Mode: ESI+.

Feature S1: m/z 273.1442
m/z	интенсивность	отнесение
273.1466	22	C12H21N2O5+ precursor
256.1678	7
256.0809	3
255.1349	3
232.1179	3
231.1340	100	C10H19N2O4+ (C2H2O lost)
214.1073	31	C10H16NO4+ (C2H5NO lost)
213.1232	21	C10H17N2O3+ (C2H4O2 lost)
186.1128	4	C9H16NO3+ (C3H5NO2 lost)
182.0814	9	C9H12NO3+ (C3H9NO2 lost)
174.0760	5	C7H12NO4+ (C5H9NO lost)
172.0968	2
154.0863	3
142.0864	5	C7H12NO2+
140.0705	5	C7H10NO2+
110.0601	8	C6H8NO+
88.0757	14	C4H10NO+
86.0601	2
ID: Composition C12H21N2O5+; not identified further. (p = 0.99). Retention time: 92 s.

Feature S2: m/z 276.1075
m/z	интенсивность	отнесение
186.0760	13	C8H12NO4+ (C3H6O3 lost)
168.0655	17	C8H10NO3+
144.0655	20	C6H10NO3+
138.0550	100	C7H8NO2+
126.0550	15	C6H8NO2+
109.0283	2
98.0600	6	C5H8NO+
96.0443	5	C5H6NO+
84.0445	4
ID: Composition C11H18NO7+; not identified further. Class: Organooxygen compounds. (p = 1.00). Retention time: 86 s.

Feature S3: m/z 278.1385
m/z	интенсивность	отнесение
278.1392	100	C15H20NO4+ precursor
261.1247	2
261.0965	1
260.1280	3	C15H18NO3+ (H2O lost)
260.0922	2
250.1076	2	C13H16NO4+ (C2H4 lost)
246.1339	2
243.0860	2
243.0489	1
242.1537	2
234.1125	1	C13H16NO3+ (C2H4O lost)
232.1339	2	C14H18NO2+ (CH2O2 lost)
232.0973	1	C13H14NO3+ (C2H6O lost)
225.0750	2
214.1587	1
197.0807	1	C10H13O4+ (C5H7N lost)
179.0698	2	C10H11O3+ (C5H9NO lost)
154.0862	1	C8H12NO2+
144.0654	2	C6H10NO3+
129.0545	3	C6H9O3+
128.0709	2	C6H10NO2+
125.0596	1	C7H9O2+
118.0861	3	C5H12NO2+
111.0441	3	C6H7O2+
110.0600	1	C6H8NO+
99.0441	2	C5H7O2+
85.0285	3	C4H5O2+
83.0491	3	C5H7O+
ID: Composition C15H20NO4+; not identified further. (p = 0.98). Retention time: 74 s.

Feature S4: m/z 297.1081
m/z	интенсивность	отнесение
297.1078	100	C13H17N2O6+ precursor
280.1239	4
280.0806	5	C13H14NO6+ (NH3 lost)
279.1338	20
279.0975	60	C13H15N2O5+ (H2O lost)
262.0713	3	C13H12NO5+ (H2O + NH3 lost)
261.1228	9
261.0869	30	C13H13N2O4+ (2 H2O lost)
253.1185	2
252.0863	4	C12H14NO5+ (CH3NO lost)
251.1410	3
251.1019	11	C12H15N2O4+ (CH2O2 lost)
237.0871	3	C11H13N2O4+ (C2H4O2 lost)
235.1071	5	C12H15N2O3+ (CH2O3 lost)
234.0763	3	C12H12NO4+ (CH5NO2 lost)
233.1290	3
233.0940	6
225.1341	3
223.1079	3	C11H15N2O3+ (C2H2O3 lost)
218.0818	3	C12H12NO3+ (CH5NO3 lost)
207.1134	6	C11H15N2O2+ (C2H2O4 lost)
206.0810	3	C11H12NO3+ (C2H5NO3 lost)
190.0862	3	C11H12NO2+
189.1019	4	C11H13N2O+
165.1025	3	C9H13N2O+
164.0706	3	C9H10NO2+
162.0912	2	C10H12NO+
122.0712	11
ID: Composition C13H17N2O6+; not identified further. (p = 1.00). Retention time: 72 s.

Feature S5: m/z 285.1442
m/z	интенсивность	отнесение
285.1443	100	C13H21N2O5+ precursor
270.1208	14	C12H18N2O5+•
267.1338	1	C13H19N2O4+ (H2O lost)
267.0975	1
245.1131	2
241.0816	16	C10H13N2O5+ (C3H8 lost)
239.1374	1
239.1028	2	C11H15N2O4+ (C2H6O lost)
237.1236	1
226.1310	13	C11H18N2O3+•
224.1154	1
197.0919	25	C9H13N2O3+ (C4H8O2 lost)
195.1124	2	C10H15N2O2+ (C3H6O3 lost)
138.0552	1	C7H8NO2+
ID: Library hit: Palythene; C13H20N2O5; [M+H]+; C1C(NC=CC)=C(OC)C(=NCC(=O)O)CC1(O)CO. Ambiguous: CCC=NC1=C(OC)C(=NCC(=O)O)CC(O)(CO)C1 fits too. Compound class: Organic acids and derivatives / Carboxylic acids and derivatives. Retention time: 83 s.

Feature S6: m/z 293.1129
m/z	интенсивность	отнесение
293.1140	100	C14H17N2O5+ precursor
276.0863	3	C14H14NO5+ (NH3 lost)
276.0526	2
275.1719	2
275.1384	7
275.1027	27	C14H15N2O4+ (H2O lost)
275.0206	6
265.1175	2	C13H17N2O4+ (CO lost)
258.0734	2
257.0919	3	C14H13N2O3+ (2 H2O lost)
249.1228	9	C13H17N2O3+ (CO2 lost)
248.0928	2
247.1076	7	C13H15N2O3+ (CH2O2 lost)
245.1132	2
233.0936	2
231.1129	5	C13H15N2O2+ (CH2O3 lost)
229.0970	2	C13H13N2O2+ (CH2O2 + H2O lost)
215.0820	2	C12H11N2O2+ (C2H6O3 lost)
203.1181	4	C12H15N2O+ (C2H2O4 lost)
129.0546	2	C6H9O3+
117.0549	2	C5H9O3+
111.0440	2	C6H7O2+
99.0438	3	C5H7O2+
95.0491	2	C6H7O+
87.0440	2	C4H7O2+
85.0288	4	C4H5O2+
83.0492	2	C5H7O+
75.0444	2	C3H7O2+
ID: Composition C14H17N2O5+; not identified further. (p = 1.00). Retention time: 78 s.

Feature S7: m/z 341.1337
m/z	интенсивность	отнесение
341.1351	100	C15H21N2O7+ precursor
324.1047	40
323.1617	13
323.1236	68	C15H19N2O6+ (H2O lost)
323.0862	14
306.0982	21
305.1119	20
296.1498	7
295.1296	15	C14H19N2O5+ (CH2O2 lost)
281.1135	8	C13H17N2O5+ (C2H4O2 lost)
279.1340	10	C14H19N2O4+ (CH2O3 lost)
278.1022	16	C14H16NO5+ (CH5NO2 lost)
277.1202	17
262.1077	6	C14H16NO4+ (CH5NO3 lost)
260.0912	9	C14H14NO4+ (CH7NO3 lost)
235.1076	6	C12H15N2O3+
234.1120	8	C13H16NO3+
220.0970	6	C12H14NO3+
218.0816	6	C12H12NO3+
217.0856	7	C13H13O3+
216.1025	6	C13H14NO2+
206.0806	6	C11H12NO3+
189.0908	7	C12H13O2+
154.0855	9	C8H12NO2+
152.0705	6	C8H10NO2+
124.0758	7	C7H10NO+
111.0441	14	C6H7O2+
110.0599	6	C6H8NO+
ID: Composition C15H21N2O7+; not identified further. (p = 0.99). Retention time: 115 s.

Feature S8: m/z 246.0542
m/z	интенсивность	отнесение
246.0544	100	C8H12N3O4S+ precursor
228.1235	2
228.0868	2
228.0659	5
218.0607	2
211.0965	1
204.1057	6
203.1026	2
202.0611	2
200.0487	46	C7H10N3O2S+ (CH2O2 lost)
186.0951	2
168.0657	1
159.0225	2
152.0818	5	C7H10N3O+ (CH2O3S lost)
142.0864	2	C7H12NO2+
140.0708	2	C7H10NO2+
138.1025	25	C7H12N3+
135.0790	2
128.0704	1
126.0550	1
124.0757	2
111.0553	10	C5H7N2O+
110.0599	2	C6H8NO+
109.0761	3	C6H9N2+
97.0761	3	C5H9N2+
95.0603	12	C5H7N2+
94.0288	1
88.0393	2
ID: Tentative composition C8H12N3O4S+. (p = 0.89). Retention time: 80 s.

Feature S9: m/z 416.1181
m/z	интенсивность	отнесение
399.1398	40
399.0927	51	C17H19O11+ (NH3 lost)
381.1194	83
381.0819	100	C17H17O10+ (H2O + NH3 lost)
363.1082	74
363.0707	71	C17H15O9+ (2 H2O + NH3 lost)
353.1230	18
353.0840	43
345.0977	52
335.1129	39
335.0767	67	C16H15O8+ (CH7NO3 lost)
317.1024	58
317.0652	36	C16H13O7+ (CH9NO4 lost)
307.0809	28	C15H15O7+
299.0915	34
299.0550	16	C16H11O6+
289.1037	27
289.0703	24	C15H13O6+
273.1117	22	C16H17O4+
271.0974	26	C16H15O4+
271.0598	18	C15H11O5+
245.0813	20	C14H13O4+
243.0665	16
229.0862	16	C14H13O3+
201.0911	21	C13H13O2+
159.0651	16	C7H11O4+
129.0547	16	C6H9O3+
111.0441	21	C6H7O2+
ID: Ion C17H22NO11+, likely [M+NH4]+ of C17H18O11; structure open. (p = 0.91). Retention time: 100 s.

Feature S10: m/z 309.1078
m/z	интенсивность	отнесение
309.1080	100	C14H17N2O6+ precursor
292.1356	2
292.0809	2	C14H14NO6+ (NH3 lost)
291.1333	8
291.0973	32	C14H15N2O5+ (H2O lost)
277.0810	1
273.1205	2
273.0870	27	C14H13N2O4+ (2 H2O lost)
265.1184	1	C13H17N2O4+ (CO2 lost)
263.1394	1
263.1026	3	C13H15N2O4+ (CH2O2 lost)
255.0762	7	C14H11N2O3+ (3 H2O lost)
247.1442	1
247.1076	2	C13H15N2O3+ (CH2O3 lost)
246.0760	1
245.1281	1
245.0929	3	C13H13N2O3+ (CH2O2 + H2O lost)
231.0768	1
230.0816	2	C13H12NO3+ (CH5NO3 lost)
229.0973	1
227.0810	1
219.1131	1
219.0770	1
218.0669	2
213.0658	1
127.0501	1	C5H7N2O2+
123.0795	1
84.0445	1
ID: Ion C14H17N2O6+, likely [M+H]+ of C14H16N2O6; structure open. (p = 0.87). Retention time: 85 s.

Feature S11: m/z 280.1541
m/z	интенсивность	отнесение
280.1546	100	C15H22NO4+ precursor
263.1000	2
262.1461	1
262.1088	3
262.0686	2
244.0970	1
235.1078	1
234.1480	2	C14H20NO2+ (CH2O2 lost)
234.1123	1	C13H16NO3+ (C2H6O lost)
227.0913	1
220.1324	1	C13H18NO2+ (C2H4O2 lost)
218.1173	1	C13H16NO2+ (C2H6O2 lost)
205.0970	1
194.1176	1	C11H16NO2+ (C4H6O2 lost)
192.1020	1	C11H14NO2+ (C4H8O2 lost)
181.0974	1
178.0863	1	C10H12NO2+
177.1027	1
164.0703	1	C9H10NO2+
163.0867	5
146.0601	1	C9H8NO+
140.1069	1	C8H14NO+
134.0965	1	C9H12N+
131.0701	1	C6H11O3+
126.0544	1	C6H8NO2+
120.0808	11	C8H10N+
113.0596	2	C6H9O2+
111.0441	1	C6H7O2+
ID: Composition C15H22NO4+; not identified further. (p = 0.94). Retention time: 100 s.

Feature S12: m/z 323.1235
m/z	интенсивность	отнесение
323.1245	100	C15H19N2O6+ precursor
306.0993	5
305.1495	6
305.1133	25	C15H17N2O5+ (H2O lost)
305.0772	2
295.1282	1	C14H19N2O5+ (CO lost)
288.0842	1
287.1374	2
287.1026	8	C15H15N2O4+ (2 H2O lost)
281.1115	1
279.1335	3	C14H19N2O4+ (CO2 lost)
279.0986	1
278.1038	1
277.1188	7	C14H17N2O4+ (CH2O2 lost)
263.1021	2	C13H15N2O4+ (C2H4O2 lost)
261.1235	6	C14H17N2O3+ (CH2O3 lost)
260.0913	2	C14H14NO4+ (CH5NO2 lost)
259.1080	4	C14H15N2O3+ (CH2O2 + H2O lost)
246.1122	1	C14H16NO3+ (CH3NO3 lost)
243.1128	1	C14H15N2O2+ (CH4O4 lost)
236.0913	1	C12H14NO4+ (C3H5NO2 lost)
233.1291	2	C13H17N2O2+ (C2H2O4 lost)
228.1018	1	C14H14NO2+ (CH5NO4 lost)
205.0973	2	C11H13N2O2+
136.0757	1	C8H10NO+
111.0439	2	C6H7O2+
87.0443	1	C4H7O2+
85.0284	2	C4H5O2+
ID: Composition C15H19N2O6+; not identified further. (p = 0.99). Retention time: 75 s.

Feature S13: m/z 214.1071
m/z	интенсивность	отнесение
214.1072	100	C10H16NO4+ precursor
197.0806	5
196.0967	13	C10H14NO3+ (H2O lost)
186.1123	2	C9H16NO3+ (CO lost)
179.0702	3
168.1019	92	C9H14NO2+ (CH2O2 lost)
154.0862	12	C8H12NO2+ from *C1C(C(=C)C)CNC1C(=O)O
151.0753	2
150.0913	19	C9H12NO+ (CH2O2 + H2O lost)
126.0550	14	C6H8NO2+ (C4H8O2 lost)
123.0804	7
122.0964	54	C8H12N+ (C2H4O4 lost)
112.0394	4	C5H6NO2+
109.0648	2	C7H9O+
108.0807	3	C7H10N+
107.0855	2	C8H11+
95.0855	11	C7H11+
88.0394	4	C3H6NO2+
84.0445	2	C4H6NO+
81.0700	3	C6H9+
80.0496	15	C5H6N+
ID: [M+H]+, C10H15NO4, C=C(C)C1CNC(C(=O)O)C1CC(=O)O, kainic acid [level 2]. Class: Organic acids and derivatives > Carboxylic acids and derivatives. Retention time: 97 s.

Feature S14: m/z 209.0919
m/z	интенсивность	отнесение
209.0920	100	C10H13N2O3+ precursor
192.1381	6
192.0655	34	C10H10NO3+ (NH3 lost)
191.1178	2
191.0816	21
181.0975	2
174.0549	17	C10H8NO2+ (H2O + NH3 lost)
167.0811	2
165.1018	1
164.0704	8	C9H10NO2+ (CH3NO lost)
163.0862	8	C9H11N2O+ (CH2O2 lost)
163.0411	1
150.0914	6
150.0550	15	C8H8NO2+ (C2H5NO lost)
149.0959	2
149.0594	1
146.0601	30	C9H8NO+ (CH5NO2 lost)
136.0758	21	C8H10NO+ (C2H3NO2 lost)
132.0443	3	C8H6NO+ (C2H7NO2 lost)
120.0444	9	C7H6NO+ (C3H7NO2 lost)
118.0652	7	C8H8N+ (C2H5NO3 lost)
104.0494	2	C7H6N+
103.0389	4
99.0077	5	C4H3O3+
94.0652	43	C6H8N+
86.0964	1
84.0444	1
81.0701	1
ID: Level 3: C10H12N2O3 | [M+H]+ | Kynurenine or isomer | Nc1ccccc1C(=O)CC(N)C(=O)O. Compound class: Organic oxygen compounds / Organooxygen compounds. Retention time: 90 s.

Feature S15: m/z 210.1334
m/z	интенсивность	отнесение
192.1378	5
192.1008	10
192.0644	6
182.0810	2
175.0960	2
164.1073	5
164.0700	4
161.0809	7	C7H13O4+ (CH7NO lost)
143.0702	23	C7H11O3+ (CH9NO2 lost)
129.0545	14	C6H9O3+ (C2H11NO2 lost)
125.0597	2
115.0754	6	C6H11O2+ (C2H9NO3 lost)
113.0597	5	C6H9O2+ (C2H11NO3 lost)
111.0440	9	C6H7O2+ (C2H13NO3 lost)
101.0596	17	C5H9O2+
99.0441	33	C5H7O2+
89.0596	2
87.0441	100	C4H7O2+
85.0649	16	C5H9O+
85.0285	56	C4H5O2+
83.0493	10	C5H7O+
ID: Ion C8H20NO5+, likely [M+NH4]+ of C8H16O5; structure open. Class: Organooxygen compounds. (p = 0.97). Retention time: 77 s.

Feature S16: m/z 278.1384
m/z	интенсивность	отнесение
278.1393	100	C15H20NO4+ precursor
261.1266	2
261.0957	2
260.1288	3	C15H18NO3+ (H2O lost)
260.0884	3
250.1065	1	C13H16NO4+ (C2H4 lost)
243.0862	3
234.1492	1	C14H20NO2+ (CO2 lost)
232.1336	1	C14H18NO2+ (CH2O2 lost)
225.1122	2	C12H17O4+ (C3H3N lost)
225.0756	2
216.1376	1	C14H18NO+ (CH2O3 lost)
207.0651	1	C11H11O4+ (C4H9N lost)
197.0809	2	C10H13O4+ (C5H7N lost)
184.0965	2	C9H14NO3+ (C6H6O lost)
179.0700	2	C10H11O3+ (C5H9NO lost)
162.0912	1	C10H12NO+
155.0703	2	C8H11O3+
153.0546	1	C8H9O3+
151.0756	2	C9H11O2+
137.0599	1	C8H9O2+
126.0550	2	C6H8NO2+
125.0594	3	C7H9O2+
111.0441	2	C6H7O2+
110.0601	1	C6H8NO+
109.0648	2	C7H9O+
99.0438	1	C5H7O2+
95.0490	1	C6H7O+
ID: Composition C15H20NO4+; not identified further. (p = 1.00). Retention time: 97 s.

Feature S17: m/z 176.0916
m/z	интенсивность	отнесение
159.0651	100	C7H11O4+ (NH3 lost)
141.0545	41	C7H9O3+ (H2O + NH3 lost)
123.0440	19	C7H7O2+ (2 H2O + NH3 lost)
113.0596	60	C6H9O2+ (CH5NO2 lost)
95.0491	4	C6H7O+ (CH7NO3 lost)
79.0543	2
ID: Ion C7H14NO4+, likely [M+NH4]+ of C7H10O4; structure open. (p = 0.92). Retention time: 113 s.

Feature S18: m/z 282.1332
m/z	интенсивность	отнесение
282.1346	100	C14H20NO5+ precursor
265.1174	2
264.1631	1
264.1241	4
264.0875	3
264.0507	2
246.0394	1
240.1228	5	C12H18NO4+ (C2H2O lost)
236.1280	26	C13H18NO3+ (CH2O2 lost)
236.0937	2
224.0917	11	C11H14NO4+ (C3H6O lost)
222.1115	3	C12H16NO3+ (C2H4O2 lost)
218.1172	2	C13H16NO2+ (CH2O2 + H2O lost)
218.0813	1	C12H12NO3+ (C2H8O2 lost)
206.0805	1	C11H12NO3+ (C3H8O2 lost)
194.1175	7	C11H16NO2+ (C3H4O3 lost)
191.1066	4	C12H15O2+ (C2H5NO3 lost)
190.1222	1	C12H16NO+ (C2H4O4 lost)
178.0861	11	C10H12NO2+
176.1067	2	C11H14NO+
160.0758	3	C10H10NO+
151.0753	7	C9H11O2+
149.0961	7	C10H13O+
132.0806	2	C9H10N+
131.0858	2	C10H11+
111.0805	1	C7H11O+
105.0697	2	C8H9+
94.0652	1	C6H8N+
ID: Ion C14H20NO5+, likely [M+H]+ of C14H19NO5; structure open. Class: Carboxylic acids and derivatives. (p = 0.95). Retention time: 106 s.
Structure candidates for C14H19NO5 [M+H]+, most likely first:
CC(=O)C=CC=C(C)C1CNC(C(=O)O)C1CC(=O)O (in silico), p=0.22
something else, p=0.78

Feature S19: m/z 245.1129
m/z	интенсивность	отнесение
245.1152	32	C10H17N2O5+ precursor
230.0904	3
228.0875	3
227.1025	6	C10H15N2O4+ (H2O lost)
227.0848	5
203.1025	100	C8H15N2O4+ (C2H2O lost)
199.1073	6	C9H15N2O3+ (CH2O2 lost)
186.0998	3
186.0761	9	C8H12NO4+ (C2H5NO lost)
185.0919	23	C8H13N2O3+ (C2H4O2 lost)
181.0970	35	C9H13N2O2+ (CH2O2 + H2O lost)
170.0269	6
168.0660	3
153.0659	3
146.0811	5	C6H12NO3+ (C4H5NO2 lost)
144.0655	50	C6H10NO3+
142.0320	21
140.0708	6	C7H10NO2+
138.0554	3
136.0392	5	C7H6NO2+
125.0712	3
116.0703	5	C5H10NO2+
110.0605	2
102.0551	5	C4H8NO2+
100.0760	2
99.0442	7	C5H7O2+
95.0495	4
88.0756	8	C4H10NO+
ID: Composition C10H17N2O5+; not identified further. Class: Carboxylic acids and derivatives. (p = 1.00). Retention time: 84 s.

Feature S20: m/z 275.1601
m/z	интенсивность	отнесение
275.1618	19	C12H23N2O5+ precursor
257.1492	5	C12H21N2O4+ (H2O lost)
257.1271	3
257.0919	3
240.0872	2
233.1497	20	C10H21N2O4+ (C2H2O lost)
231.1500	2
231.1124	3
225.1250	4
216.1232	2
215.1389	11	C10H19N2O3+ (C2H4O2 lost)
201.1228	8	C9H17N2O3+ (C3H6O2 lost)
183.1129	7	C9H15N2O2+ (C3H8O3 lost)
181.0971	51	C9H13N2O2+ (C3H10O3 lost)
163.0866	28	C9H11N2O+
157.0976	3
154.0863	26	C8H12NO2+
140.0705	5	C7H10NO2+
139.0866	100	C7H11N2O+
122.0599	2
113.0595	2
112.0757	6	C6H10NO+
88.0757	3
ID: Composition C12H23N2O5+; not identified further. (p = 0.95). Retention time: 112 s.

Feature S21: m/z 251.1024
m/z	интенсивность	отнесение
251.1026	100	C12H15N2O4+ precursor
234.1132	1
234.0765	1
233.1282	6
233.0923	23	C12H13N2O3+ (H2O lost)
233.0590	3
223.1083	2	C11H15N2O3+ (CO lost)
223.0168	1
215.0815	2	C12H11N2O2+ (2 H2O lost)
207.1124	6	C11H15N2O2+ (CO2 lost)
207.0760	1
207.0219	1
206.1165	1
206.0815	1	C11H12NO3+ (CH3NO lost)
205.0984	3
192.0647	1
191.0818	1	C10H11N2O2+ (C2H4O2 lost)
190.0858	1	C11H12NO2+ (CH3NO2 lost)
189.1022	6	C11H13N2O+ (CH2O3 lost)
189.0656	1
188.0708	1
187.0869	1	C11H11N2O+ (CH2O2 + H2O lost)
161.1074	2	C10H13N2+ (C2H2O4 lost)
161.0954	1
138.0549	2	C7H8NO2+
123.0804	9
122.0722	1
101.0597	7	C5H9O2+
ID: Composition C12H15N2O4+; not identified further. (p = 1.00). Retention time: 96 s.

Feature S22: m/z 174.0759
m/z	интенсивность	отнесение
174.0765	16	C7H12NO4+ precursor
157.0492	2
156.0654	32	C7H10NO3+ (H2O lost)
142.0499	20	C6H8NO3+ (CH4O lost)
132.0655	69	C5H10NO3+ (C2H2O lost)
128.0706	100	C6H10NO2+ (CH2O2 lost)
114.0550	16	C5H8NO2+ (C2H4O2 lost)
100.0393	11	C4H6NO2+ (C3H6O2 lost)
98.0601	4
96.0444	21	C5H6NO+ (C2H6O3 lost)
88.0757	9	C4H10NO+ (C3H2O3 lost)
86.0601	14	C4H8NO+ (C3H4O3 lost)
82.0289	2
ID: Ion C7H12NO4+, likely [M+H]+ of C7H11NO4; structure open. Class: Carboxylic acids and derivatives. (p = 1.00). Retention time: 99 s.

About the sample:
Source given for the study: environmental samples
MS platform: Q Exactive
Setting: pier surface seawater
Material: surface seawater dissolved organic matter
Extract: solid phase extraction (PPL)
Project: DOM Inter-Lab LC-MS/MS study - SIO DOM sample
